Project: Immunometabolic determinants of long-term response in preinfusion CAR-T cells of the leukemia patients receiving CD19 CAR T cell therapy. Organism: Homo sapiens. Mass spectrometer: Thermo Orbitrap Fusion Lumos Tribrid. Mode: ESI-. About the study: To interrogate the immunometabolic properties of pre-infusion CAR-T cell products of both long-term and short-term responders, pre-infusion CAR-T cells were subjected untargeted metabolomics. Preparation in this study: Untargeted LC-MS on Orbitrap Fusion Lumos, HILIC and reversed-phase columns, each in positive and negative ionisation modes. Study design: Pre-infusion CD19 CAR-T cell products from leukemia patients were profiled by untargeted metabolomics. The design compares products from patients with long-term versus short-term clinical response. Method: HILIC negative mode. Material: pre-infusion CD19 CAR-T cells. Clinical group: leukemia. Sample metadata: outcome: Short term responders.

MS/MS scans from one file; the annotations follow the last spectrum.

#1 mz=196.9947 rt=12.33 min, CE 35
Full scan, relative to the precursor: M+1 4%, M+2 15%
>30%: [59.014 [C2H3O2-], 154.947 [C2H3O4S2- (loss of C3H6)], 178.984 [C5H7O3S2- (loss of H2O)]]
10-30%: [76.970 [CHO2S-], 119.017 [C4H7O2S- (loss of CH2O2S)], 196.994 [precursor]]
<10%: [61.988, 78.959, 94.980 [CH3O3S-], 131.913, 138.952, 160.973 [C5H5O2S2- (loss of 2 H2O)]]
#2 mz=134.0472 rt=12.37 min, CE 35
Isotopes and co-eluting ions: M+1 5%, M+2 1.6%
>30%: [107.036 [C4H3N4- (loss of HCN)], 134.047 [precursor]]
<10%: [65.014 [C3HN2- (loss of C2H3N3)], 68.025, 92.025 [C4H2N3- (loss of CH2N2)]]
#3 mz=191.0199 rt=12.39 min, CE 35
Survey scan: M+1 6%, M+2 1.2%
>30%: [87.008 [C3H3O3-], 111.008 [C5H3O3- (loss of CH4O4)]]
10-30%: [85.029 [C4H5O2-]]
<10%: [57.034 [C3H5O-], 59.013 [C2H3O2- acetate or sugar cross-ring ion], 67.019 [C4H3O-], 129.019 [C5H5O4- (loss of CH2O3)], 191.019 [precursor]]
#4 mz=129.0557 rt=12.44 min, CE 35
>30%: [57.034 [C3H5O- (loss of C3H4O2)], 59.014 [C2H3O2- (loss of C4H6O)], 83.050 [C5H7O- (loss of CH2O2)], 85.029 [C4H5O2- (loss of C2H4O)], 129.055 [precursor]]
10-30%: [50.907, 58.030, 60.009, 64.910, 81.034 [C5H5O- (loss of CH4O2)], 84.943, 85.066 [C5H9O- (loss of CO2)], 101.024 [C4H5O3- (loss of C2H4)], 111.045 [C6H7O2- (loss of H2O)]]
#5 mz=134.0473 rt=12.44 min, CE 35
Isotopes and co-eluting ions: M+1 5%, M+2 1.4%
>30%: [107.036 [C4H3N4- (loss of HCN)], 134.047 [precursor]]
10-30%: [92.025 [C4H2N3- (loss of CH2N2)]]
<10%: [65.014 [C3HN2- (loss of C2H3N3)], 68.025]
#6 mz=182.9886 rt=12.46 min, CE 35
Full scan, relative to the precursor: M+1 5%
>30%: [68.995 [CF3-], 112.985 [C2F3O2- (loss of CHF3)]]
<10%: [57.034, 74.042, 85.028, 122.976, 151.007, 176.137]
#7 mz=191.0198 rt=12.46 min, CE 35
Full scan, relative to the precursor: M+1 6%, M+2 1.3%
>30%: [87.008 [C3H3O3-], 111.008 [C5H3O3- (loss of CH4O4)]]
10-30%: [85.029 [C4H5O2-]]
<10%: [57.034 [C3H5O-], 67.019 [C4H3O-], 129.019 [C5H5O4- (loss of CH2O3)], 191.019 [precursor]]
#8 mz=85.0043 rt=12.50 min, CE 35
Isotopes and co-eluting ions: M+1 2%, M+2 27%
>30%: [85.004 [precursor]]
<10%: [57.993 [CNO2- (loss of HCN)], 62.048]
#9 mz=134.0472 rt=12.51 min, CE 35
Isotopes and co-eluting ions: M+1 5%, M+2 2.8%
>30%: [107.036 [C4H3N4- (loss of HCN)], 134.047 [precursor]]
<10%: [65.014 [C3HN2- (loss of C2H3N3)], 68.025, 92.025 [C4H2N3- (loss of CH2N2)]]
#10 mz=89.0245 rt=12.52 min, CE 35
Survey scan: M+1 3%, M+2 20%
>30%: [89.024 [precursor]]
10-30%: [59.014 [C2H3O2- (loss of CH2O)]]
<10%: [54.932, 69.984, 71.014 [C3H3O2- (loss of H2O)]]
#11 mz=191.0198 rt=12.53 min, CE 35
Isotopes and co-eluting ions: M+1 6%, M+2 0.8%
>30%: [87.008 [C3H3O3-], 111.008 [C5H3O3- (loss of CH4O4)]]
10-30%: [85.029 [C4H5O2-]]
<10%: [57.034 [C3H5O-], 59.013 [C2H3O2- acetate or sugar cross-ring ion], 67.019 [C4H3O-], 129.019 [C5H5O4- (loss of CH2O3)], 191.019 [precursor]]
#12 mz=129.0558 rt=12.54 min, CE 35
>30%: [57.034 [C3H5O- (loss of C3H4O2)], 59.014 [C2H3O2- (loss of C4H6O)], 60.009, 83.050 [C5H7O- (loss of CH2O2)], 85.029 [C4H5O2- (loss of C2H4O)], 85.066 [C5H9O- (loss of CO2)], 111.045 [C6H7O2- (loss of H2O)], 129.055 [precursor]]
10-30%: [58.030, 73.029 [C3H5O2- (loss of C3H4O)], 101.024 [C4H5O3- (loss of C2H4)]]

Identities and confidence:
1 (196.9947): Formula only (level 4): C5H10O4S2, [M-H]-.
2 (134.0472): C5H5N5, seen as [M-H]-; assigned to Adenine, Nc1nc[nH]c2ncnc1-2. Confidence 0.95.
Structure candidates for C5H5N5 [M-H]-, most likely first: Adenine, Nc1nc[nH]c2ncnc1-2 (0.95); other (0.05)
3 (191.0199): [M-H]- of Citric acid (C6H8O7); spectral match. O=C(O)CC(O)(CC(=O)O)C(=O)O
4 (129.0557): Composition C6H9O3-; not identified further. Confidence 1.00.
5 (134.0473): C5H5N5, seen as [M-H]-; assigned to Adenine, Nc1nc[nH]c2ncnc1-2.
Structure candidates for C5H5N5 [M-H]-, most likely first: Adenine, Nc1nc[nH]c2ncnc1-2 (0.95); other (0.05)
6 (182.9886): Composition C3HF6O2-; not identified further. Class: Organooxygen compounds.
7 (191.0198): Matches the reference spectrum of Citric acid. Formula C6H8O7, ion [M-H]-, structure O=C(O)CC(O)(CC(=O)O)C(=O)O.
8 (85.0043): Likely formula C2H2N2O2 ([M-H]-, ion C2HN2O2-). Confidence 0.93.
9 (134.0472): Neutral formula C5H5N5 ([M-H]-); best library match Adenine, SMILES Nc1ncnc2[nH]cnc12.
10 (89.0245): Likely formula C3H6O3 ([M-H]-, ion C3H5O3-). Confidence 0.92.
Structure candidates for C3H6O3 [M-H]-, most likely first: Dihydroxyacetone, O=C(CO)CO (0.36); 3-hydroxypropionic acid, O=C(O)CCO (0.09); Methoxyacetic acid, COCC(=O)O (0.04); cyclopropane-1,1,2-triol, OC1CC1(O)O (0.04); other (0.47)
11 (191.0198): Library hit: Citric acid; C6H8O7; [M-H]-; O=C(O)CC(O)(CC(=O)O)C(=O)O.
12 (129.0558): Composition C6H9O3-; not identified further. Confidence 1.00.
